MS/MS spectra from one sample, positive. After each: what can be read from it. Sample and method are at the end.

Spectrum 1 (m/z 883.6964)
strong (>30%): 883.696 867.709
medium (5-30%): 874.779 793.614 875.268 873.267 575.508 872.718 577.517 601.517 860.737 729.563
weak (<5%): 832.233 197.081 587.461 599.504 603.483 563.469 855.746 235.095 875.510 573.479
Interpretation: Unassigned. RT 9.0 min.

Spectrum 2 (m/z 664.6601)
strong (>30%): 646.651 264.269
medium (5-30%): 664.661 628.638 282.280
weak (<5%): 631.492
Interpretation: Cer 18:1;O2/25:0, C43H85NO3, [M+H]+; ceramide by its class-specific fragments. Double-bond positions are not determined. RT 9.0 min.
Peak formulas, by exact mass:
  264.269 = C18H34N+
  282.280 = C18H36NO+
  628.638 = C43H82NO+ (loss of 2 H2O)
  646.651 = C43H84NO2+ (loss of H2O)
  664.661 = C43H86NO3+ precursor

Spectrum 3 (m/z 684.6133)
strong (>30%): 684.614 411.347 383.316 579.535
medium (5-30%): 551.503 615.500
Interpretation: [M+NH4]+ of TG 38:0, C41H78O6 (rule-based lipid annotation). Only the total of carbons and double bonds is known. RT 9.2 min.
Peak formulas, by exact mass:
  383.316 = C23H43O4+
  411.347 = C25H47O4+
  551.503 = C35H67O4+ (loss of C6H15NO2)
  579.535 = C37H71O4+ (loss of C4H11NO2)
  684.614 = C41H82NO6+ precursor

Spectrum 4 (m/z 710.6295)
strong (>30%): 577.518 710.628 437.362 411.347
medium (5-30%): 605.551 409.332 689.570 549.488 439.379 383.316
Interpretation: triacylglycerol; TG 40:1; C43H80O6; [M+NH4]+. Only the total of carbons and double bonds is known. RT 9.2 min.
Peak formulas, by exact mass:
  383.316 = C23H43O4+
  409.332 = C25H45O4+
  411.347 = C25H47O4+
  437.362 = C27H49O4+
  439.379 = C27H51O4+
  549.488 = C35H65O4+ (loss of C8H19NO2)
  577.518 = C37H69O4+ (loss of C6H15NO2)
  605.551 = C39H73O4+ (loss of C4H11NO2)
  710.628 = C43H84NO6+ precursor

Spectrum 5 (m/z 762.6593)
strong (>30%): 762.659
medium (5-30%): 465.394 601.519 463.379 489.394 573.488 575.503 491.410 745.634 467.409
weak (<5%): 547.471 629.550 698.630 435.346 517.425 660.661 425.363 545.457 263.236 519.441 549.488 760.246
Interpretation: triacylglycerol; TG 44:3; C47H84O6; [M+NH4]+. Sum composition; the individual chains are not resolved. RT 9.3 min.
Peak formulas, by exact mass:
  263.236 = C18H31O+
  425.363 = C26H49O4+
  435.346 = C27H47O4+
  463.379 = C29H51O4+
  465.394 = C29H53O4+
  467.409 = C29H55O4+
  489.394 = C31H53O4+
  491.410 = C31H55O4+
  517.425 = C33H57O4+
  519.441 = C33H59O4+
  545.457 = C35H61O4+
  547.471 = C35H63O4+
  549.488 = C35H65O4+
  573.488 = C37H65O4+ (loss of C10H23NO2)
  575.503 = C37H67O4+ (loss of C10H21NO2)
  601.519 = C39H69O4+ (loss of C8H19NO2)
  629.550 = C41H73O4+ (loss of C6H15NO2)
  698.630 = C42H84NO6+ (loss of C5H4)
  745.634 = C47H85O6+ (loss of NH3)
  762.659 = C47H88NO6+ precursor

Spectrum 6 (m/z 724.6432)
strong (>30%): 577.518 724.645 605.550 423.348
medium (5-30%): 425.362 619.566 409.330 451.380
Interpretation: [M+NH4]+ of TG 41:1, C44H82O6 (rule-based lipid annotation). Only the total of carbons and double bonds is known. RT 9.4 min.
Peak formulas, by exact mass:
  409.330 = C25H45O4+
  423.348 = C26H47O4+
  425.362 = C26H49O4+
  451.380 = C28H51O4+
  577.518 = C37H69O4+ (loss of C7H17NO2)
  605.550 = C39H73O4+ (loss of C5H13NO2)
  619.566 = C40H75O4+ (loss of C4H11NO2)
  724.645 = C44H86NO6+ precursor

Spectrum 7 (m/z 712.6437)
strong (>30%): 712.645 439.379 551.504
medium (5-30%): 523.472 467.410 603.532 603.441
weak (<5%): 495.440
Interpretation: [M+NH4]+ of TG 40:0, C43H82O6 (rule-based lipid annotation). Sum composition; the individual chains are not resolved. RT 9.4 min.
Peak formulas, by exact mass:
  439.379 = C27H51O4+
  467.410 = C29H55O4+
  495.440 = C31H59O4+
  523.472 = C33H63O4+ (loss of C10H23NO2)
  551.504 = C35H67O4+ (loss of C8H19NO2)
  712.645 = C43H86NO6+ precursor

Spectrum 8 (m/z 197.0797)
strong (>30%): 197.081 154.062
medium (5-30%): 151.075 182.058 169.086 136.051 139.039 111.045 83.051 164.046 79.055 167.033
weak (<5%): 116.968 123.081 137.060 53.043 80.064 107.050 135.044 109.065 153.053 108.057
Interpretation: C10H13O4+; most likely C10H12O4 as [M+H]+. No structure assigned. (p = 0.95). RT 9.4 min.
Peak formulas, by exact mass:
  107.050 = C7H7O+ (loss of C3H6O3)
  109.065 = C7H9O+ (loss of C3H4O3)
  111.045 = C6H7O2+ (loss of C4H6O2)
  123.081 = C8H11O+ (loss of C2H2O3)
  135.044 = C8H7O2+ (loss of C2H6O2)
  136.051 = C8H8O2+•
  137.060 = C8H9O2+ (loss of C2H4O2)
  139.039 = C7H7O3+ (loss of C3H6O)
  151.075 = C9H11O2+ (loss of CH2O2)
  154.062 = C8H10O3+•
  164.046 = C9H8O3+•
  167.033 = C8H7O4+ (loss of C2H6)
  169.086 = C9H13O3+ (loss of CO)
  182.058 = C9H10O4+•
  197.081 = C10H13O4+ precursor
Possible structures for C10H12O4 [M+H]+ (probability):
  2,6-dimethoxy-3,5-dimethylcyclohexa-2,5-diene-1,4-dione, COC1=C(C)C(=O)C(C)=C(OC)C1=O, p=0.07
  Aurantiogliocladin, COC1=C(OC)C(=O)C(C)=C(C)C1=O, p=0.05
  4,5-dimethoxy-3,6-dimethylcyclohexa-3,5-diene-1,2-dione, COC1=C(C)C(=O)C(=O)C(C)=C1OC, p=0.04
  something else, p=0.84

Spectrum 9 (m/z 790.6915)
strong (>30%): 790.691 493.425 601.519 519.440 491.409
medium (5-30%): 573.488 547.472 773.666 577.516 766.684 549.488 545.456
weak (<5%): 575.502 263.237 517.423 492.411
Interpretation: triacylglycerol; TG 46:3; C49H88O6; [M+NH4]+. RT 9.5 min.
Peak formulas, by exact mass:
  263.237 = C18H31O+
  491.409 = C31H55O4+
  493.425 = C31H57O4+
  517.423 = C33H57O4+
  519.440 = C33H59O4+
  545.456 = C35H61O4+
  547.472 = C35H63O4+
  549.488 = C35H65O4+
  573.488 = C37H65O4+
  575.502 = C37H67O4+
  577.516 = C37H69O4+
  601.519 = C39H69O4+ (loss of C10H23NO2)
  773.666 = C49H89O6+ (loss of NH3)
  790.691 = C49H92NO6+ precursor

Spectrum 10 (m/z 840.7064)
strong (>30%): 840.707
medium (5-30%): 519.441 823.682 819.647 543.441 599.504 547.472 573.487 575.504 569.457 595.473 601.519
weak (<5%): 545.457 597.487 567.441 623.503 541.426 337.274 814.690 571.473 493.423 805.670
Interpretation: Lipid: TG 50:6 (C53H90O6, [M+NH4]+). Sum composition; the individual chains are not resolved. RT 9.5 min.
Peak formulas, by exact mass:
  337.274 = C21H37O3+
  493.423 = C31H57O4+
  519.441 = C33H59O4+
  541.426 = C35H57O4+
  543.441 = C35H59O4+
  545.457 = C35H61O4+
  547.472 = C35H63O4+
  567.441 = C37H59O4+
  569.457 = C37H61O4+
  571.473 = C37H63O4+
  573.487 = C37H65O4+
  575.504 = C37H67O4+
  595.473 = C39H63O4+
  597.487 = C39H65O4+
  599.504 = C39H67O4+
  601.519 = C39H69O4+
  623.503 = C41H67O4+
  805.670 = C53H89O5+ (loss of H2O + NH3)
  814.690 = C51H92NO6+ (loss of C2H2)
  823.682 = C53H91O6+ (loss of NH3)
  840.707 = C53H94NO6+ precursor

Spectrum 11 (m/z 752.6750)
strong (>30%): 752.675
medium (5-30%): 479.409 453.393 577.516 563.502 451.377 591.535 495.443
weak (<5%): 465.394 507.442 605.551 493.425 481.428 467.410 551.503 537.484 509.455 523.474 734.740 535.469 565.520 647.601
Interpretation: Level 3: TG 43:1 | C46H86O6 | [M+NH4]+. RT 9.7 min.
Peak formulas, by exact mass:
  451.377 = C28H51O4+
  453.393 = C28H53O4+
  465.394 = C29H53O4+
  467.410 = C29H55O4+
  479.409 = C30H55O4+
  481.428 = C30H57O4+
  493.425 = C31H57O4+
  495.443 = C31H59O4+
  507.442 = C32H59O4+
  509.455 = C32H61O4+
  523.474 = C33H63O4+
  551.503 = C35H67O4+
  563.502 = C36H67O4+ (loss of C10H23NO2)
  565.520 = C36H69O4+ (loss of C10H21NO2)
  591.535 = C38H71O4+ (loss of C8H19NO2)
  605.551 = C39H73O4+ (loss of C7H17NO2)
  752.675 = C46H90NO6+ precursor

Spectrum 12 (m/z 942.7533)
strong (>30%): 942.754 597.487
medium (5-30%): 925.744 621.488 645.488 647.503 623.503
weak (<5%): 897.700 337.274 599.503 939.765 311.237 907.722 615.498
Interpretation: triacylglycerol; TG 58:11; C61H96O6; [M+NH4]+. Only the total of carbons and double bonds is known. RT 9.7 min.
Peak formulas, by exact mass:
  311.237 = C22H31O+
  337.274 = C21H37O3+
  597.487 = C39H65O4+
  599.503 = C39H67O4+
  615.498 = C39H67O5+
  621.488 = C41H65O4+
  623.503 = C41H67O4+
  645.488 = C43H65O4+
  647.503 = C43H67O4+
  897.700 = C59H93O6+ (loss of C2H7N)
  907.722 = C61H95O5+ (loss of H2O + NH3)
  942.754 = C61H100NO6+ precursor

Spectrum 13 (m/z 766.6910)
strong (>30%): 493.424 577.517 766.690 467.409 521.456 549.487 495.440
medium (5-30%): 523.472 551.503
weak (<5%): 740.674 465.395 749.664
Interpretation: triacylglycerol; TG 44:1; C47H88O6; [M+NH4]+. Only the total of carbons and double bonds is known. RT 9.7 min.
Peak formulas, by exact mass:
  465.395 = C29H53O4+
  467.409 = C29H55O4+
  493.424 = C31H57O4+
  495.440 = C31H59O4+
  521.456 = C33H61O4+
  523.472 = C33H63O4+
  549.487 = C35H65O4+
  551.503 = C35H67O4+
  577.517 = C37H69O4+ (loss of C10H23NO2)
  740.674 = C45H90NO6+ (loss of C2H2)
  749.664 = C47H89O6+ (loss of NH3)
  766.690 = C47H92NO6+ precursor

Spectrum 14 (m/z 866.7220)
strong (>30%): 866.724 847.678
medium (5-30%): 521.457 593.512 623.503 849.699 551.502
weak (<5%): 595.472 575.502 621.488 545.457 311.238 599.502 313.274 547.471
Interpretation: Lipid: TG 52:7 (C55H92O6, [M+NH4]+). Only the total of carbons and double bonds is known. RT 9.8 min.
Peak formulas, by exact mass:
  311.238 = C22H31O+
  313.274 = C19H37O3+
  521.457 = C33H61O4+
  545.457 = C35H61O4+
  547.471 = C35H63O4+
  551.502 = C35H67O4+
  575.502 = C37H67O4+
  593.512 = C37H69O5+
  595.472 = C39H63O4+
  599.502 = C39H67O4+
  621.488 = C41H65O4+
  623.503 = C41H67O4+
  849.699 = C55H93O6+ (loss of NH3)
  866.724 = C55H96NO6+ precursor

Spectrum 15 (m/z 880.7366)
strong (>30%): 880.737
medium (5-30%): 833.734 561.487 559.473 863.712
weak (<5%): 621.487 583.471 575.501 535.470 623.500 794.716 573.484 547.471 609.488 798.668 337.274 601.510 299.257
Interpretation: [M+NH4]+ of TG 53:7, C56H94O6 (rule-based lipid annotation). RT 9.8 min.
Peak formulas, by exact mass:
  299.257 = C18H35O3+
  337.274 = C21H37O3+
  547.471 = C35H63O4+
  559.473 = C36H63O4+
  561.487 = C36H65O4+
  575.501 = C37H67O4+
  583.471 = C38H63O4+
  609.488 = C40H65O4+
  621.487 = C41H65O4+
  863.712 = C56H95O6+ (loss of NH3)
  880.737 = C56H98NO6+ precursor

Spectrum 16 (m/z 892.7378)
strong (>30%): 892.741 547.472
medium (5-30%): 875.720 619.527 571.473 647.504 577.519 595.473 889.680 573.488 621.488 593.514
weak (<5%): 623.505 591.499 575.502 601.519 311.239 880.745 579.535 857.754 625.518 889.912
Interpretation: Level 3: TG 54:8 | C57H94O6 | [M+NH4]+. Sum composition; the individual chains are not resolved. RT 9.8 min.
Peak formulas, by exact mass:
  311.239 = C22H31O+
  547.472 = C35H63O4+
  571.473 = C37H63O4+
  573.488 = C37H65O4+
  575.502 = C37H67O4+
  577.519 = C37H69O4+
  579.535 = C37H71O4+
  591.499 = C37H67O5+
  593.514 = C37H69O5+
  595.473 = C39H63O4+
  601.519 = C39H69O4+
  619.527 = C39H71O5+
  621.488 = C41H65O4+
  623.505 = C41H67O4+
  625.518 = C41H69O4+
  647.504 = C43H67O4+
  892.741 = C57H98NO6+ precursor

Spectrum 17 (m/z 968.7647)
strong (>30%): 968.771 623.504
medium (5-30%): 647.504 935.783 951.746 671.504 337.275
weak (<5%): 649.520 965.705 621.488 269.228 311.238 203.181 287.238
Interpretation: Lipid: TG 60:12 (C63H98O6, [M+NH4]+). Sum composition; the individual chains are not resolved. RT 9.8 min.
Peak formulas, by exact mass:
  203.181 = C15H23+
  269.228 = C20H29+
  287.238 = C20H31O+
  311.238 = C22H31O+
  337.275 = C21H37O3+
  621.488 = C41H65O4+
  623.504 = C41H67O4+
  647.504 = C43H67O4+
  649.520 = C43H69O4+
  671.504 = C45H67O4+
  951.746 = C63H99O6+ (loss of NH3)
  968.771 = C63H102NO6+ precursor

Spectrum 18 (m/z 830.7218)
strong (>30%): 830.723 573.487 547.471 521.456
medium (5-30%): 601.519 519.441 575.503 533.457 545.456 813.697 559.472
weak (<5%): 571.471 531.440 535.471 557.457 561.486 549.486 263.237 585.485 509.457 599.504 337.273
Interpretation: triacylglycerol; TG 49:4; C52H92O6; [M+NH4]+. RT 9.8 min.
Peak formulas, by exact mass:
  263.237 = C18H31O+
  337.273 = C21H37O3+
  509.457 = C32H61O4+
  519.441 = C33H59O4+
  521.456 = C33H61O4+
  531.440 = C34H59O4+
  533.457 = C34H61O4+
  535.471 = C34H63O4+
  545.456 = C35H61O4+
  547.471 = C35H63O4+
  549.486 = C35H65O4+
  557.457 = C36H61O4+
  559.472 = C36H63O4+
  561.486 = C36H65O4+
  571.471 = C37H63O4+
  573.487 = C37H65O4+
  575.503 = C37H67O4+
  585.485 = C38H65O4+
  599.504 = C39H67O4+
  601.519 = C39H69O4+
  813.697 = C52H93O6+ (loss of NH3)
  830.723 = C52H96NO6+ precursor

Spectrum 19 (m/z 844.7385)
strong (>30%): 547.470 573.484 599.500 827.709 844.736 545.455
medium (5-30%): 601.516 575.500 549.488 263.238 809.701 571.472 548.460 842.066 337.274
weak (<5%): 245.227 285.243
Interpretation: Level 3: TG 50:4 | C53H94O6 | [M+NH4]+. RT 9.9 min.
Peak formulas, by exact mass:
  245.227 = C18H29+
  263.238 = C18H31O+
  285.243 = C17H33O3+
  337.274 = C21H37O3+
  545.455 = C35H61O4+
  549.488 = C35H65O4+
  571.472 = C37H63O4+
  809.701 = C53H93O5+ (loss of H2O + NH3)
  827.709 = C53H95O6+ (loss of NH3)
  844.736 = C53H98NO6+ precursor

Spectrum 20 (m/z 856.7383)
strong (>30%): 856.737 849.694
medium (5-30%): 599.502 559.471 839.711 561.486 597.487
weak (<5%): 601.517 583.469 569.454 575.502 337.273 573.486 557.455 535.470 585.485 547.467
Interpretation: [M+NH4]+ of TG 51:5, C54H94O6 (rule-based lipid annotation). RT 9.9 min.
Peak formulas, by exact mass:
  337.273 = C21H37O3+
  535.470 = C34H63O4+
  557.455 = C36H61O4+
  559.471 = C36H63O4+
  561.486 = C36H65O4+
  573.486 = C37H65O4+
  575.502 = C37H67O4+
  597.487 = C39H65O4+
  599.502 = C39H67O4+
  601.517 = C39H69O4+
  839.711 = C54H95O6+ (loss of NH3)
  856.737 = C54H98NO6+ precursor

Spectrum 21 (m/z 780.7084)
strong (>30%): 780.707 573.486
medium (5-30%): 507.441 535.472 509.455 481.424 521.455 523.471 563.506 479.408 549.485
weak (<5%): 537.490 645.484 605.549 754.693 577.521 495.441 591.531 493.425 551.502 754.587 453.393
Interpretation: triacylglycerol; TG 45:1; C48H90O6; [M+NH4]+. Sum composition; the individual chains are not resolved. RT 9.9 min.
Peak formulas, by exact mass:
  453.393 = C28H53O4+
  479.408 = C30H55O4+
  481.424 = C30H57O4+
  493.425 = C31H57O4+
  495.441 = C31H59O4+
  507.441 = C32H59O4+
  509.455 = C32H61O4+
  521.455 = C33H61O4+
  523.471 = C33H63O4+
  535.472 = C34H63O4+
  537.490 = C34H65O4+
  549.485 = C35H65O4+
  551.502 = C35H67O4+
  563.506 = C36H67O4+
  577.521 = C37H69O4+
  605.549 = C39H73O4+ (loss of C9H21NO2)
  754.693 = C46H92NO6+ (loss of C2H2)
  780.707 = C48H94NO6+ precursor

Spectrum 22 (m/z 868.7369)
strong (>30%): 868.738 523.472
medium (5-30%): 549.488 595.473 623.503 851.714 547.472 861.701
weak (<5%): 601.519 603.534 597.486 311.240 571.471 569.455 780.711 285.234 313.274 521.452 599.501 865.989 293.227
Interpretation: triacylglycerol; TG 52:6; C55H94O6; [M+NH4]+. Sum composition; the individual chains are not resolved. RT 9.9 min.
Peak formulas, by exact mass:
  293.227 = C22H29+
  313.274 = C19H37O3+
  523.472 = C33H63O4+
  547.472 = C35H63O4+
  549.488 = C35H65O4+
  569.455 = C37H61O4+
  571.471 = C37H63O4+
  595.473 = C39H63O4+
  597.486 = C39H65O4+
  599.501 = C39H67O4+
  601.519 = C39H69O4+
  603.534 = C39H71O4+
  623.503 = C41H67O4+
  780.711 = C48H94NO6+ (loss of C7H4)
  851.714 = C55H95O6+ (loss of NH3)
  868.738 = C55H98NO6+ precursor

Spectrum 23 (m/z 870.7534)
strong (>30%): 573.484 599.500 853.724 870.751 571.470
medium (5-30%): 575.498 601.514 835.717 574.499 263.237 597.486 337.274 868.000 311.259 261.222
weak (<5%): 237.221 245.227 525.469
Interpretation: Level 3: TG 52:5 | C55H96O6 | [M+NH4]+. Only the total of carbons and double bonds is known. RT 9.9 min.
Peak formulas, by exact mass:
  237.221 = C16H29O+
  245.227 = C18H29+
  261.222 = C18H29O+
  263.237 = C18H31O+
  311.259 = C19H35O3+
  337.274 = C21H37O3+
  525.469 = C36H61O2+
  571.470 = C37H63O4+
  574.499 = C37H66O4+•
  597.486 = C39H65O4+
  835.717 = C55H95O5+ (loss of H2O + NH3)
  853.724 = C55H97O6+ (loss of NH3)
  870.751 = C55H100NO6+ precursor

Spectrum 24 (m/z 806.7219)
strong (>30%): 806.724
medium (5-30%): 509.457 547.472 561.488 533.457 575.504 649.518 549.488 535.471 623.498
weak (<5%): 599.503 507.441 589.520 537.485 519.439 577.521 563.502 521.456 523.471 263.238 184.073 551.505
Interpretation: triacylglycerol; TG 47:2; C50H92O6; [M+NH4]+. RT 10.0 min.
Peak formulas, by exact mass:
  263.238 = C18H31O+
  507.441 = C32H59O4+
  509.457 = C32H61O4+
  519.439 = C33H59O4+
  521.456 = C33H61O4+
  523.471 = C33H63O4+
  533.457 = C34H61O4+
  535.471 = C34H63O4+
  547.472 = C35H63O4+
  549.488 = C35H65O4+
  551.505 = C35H67O4+
  561.488 = C36H65O4+
  563.502 = C36H67O4+
  575.504 = C37H67O4+
  577.521 = C37H69O4+
  589.520 = C38H69O4+
  806.724 = C50H96NO6+ precursor

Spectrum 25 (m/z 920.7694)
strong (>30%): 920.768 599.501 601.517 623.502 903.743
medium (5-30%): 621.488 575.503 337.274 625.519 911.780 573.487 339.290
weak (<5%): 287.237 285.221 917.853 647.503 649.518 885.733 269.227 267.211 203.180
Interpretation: [M+NH4]+ of TG 56:8, C59H98O6 (rule-based lipid annotation). Sum composition; the individual chains are not resolved. RT 10.0 min.
Peak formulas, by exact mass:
  203.180 = C15H23+
  267.211 = C20H27+
  269.227 = C20H29+
  285.221 = C20H29O+
  287.237 = C20H31O+
  337.274 = C21H37O3+
  339.290 = C21H39O3+
  573.487 = C37H65O4+
  575.503 = C37H67O4+
  599.501 = C39H67O4+
  601.517 = C39H69O4+
  621.488 = C41H65O4+
  623.502 = C41H67O4+
  625.519 = C41H69O4+
  647.503 = C43H67O4+
  649.518 = C43H69O4+
  885.733 = C59H97O5+ (loss of H2O + NH3)
  903.743 = C59H99O6+ (loss of NH3)
  920.768 = C59H102NO6+ precursor

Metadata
Organism: Rattus norvegicus
Preparation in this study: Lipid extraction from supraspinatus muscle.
Health: rotator cuff tear
Time: 60 days after surgery
Material: supraspinatus muscle
Setting: right shoulder
Project: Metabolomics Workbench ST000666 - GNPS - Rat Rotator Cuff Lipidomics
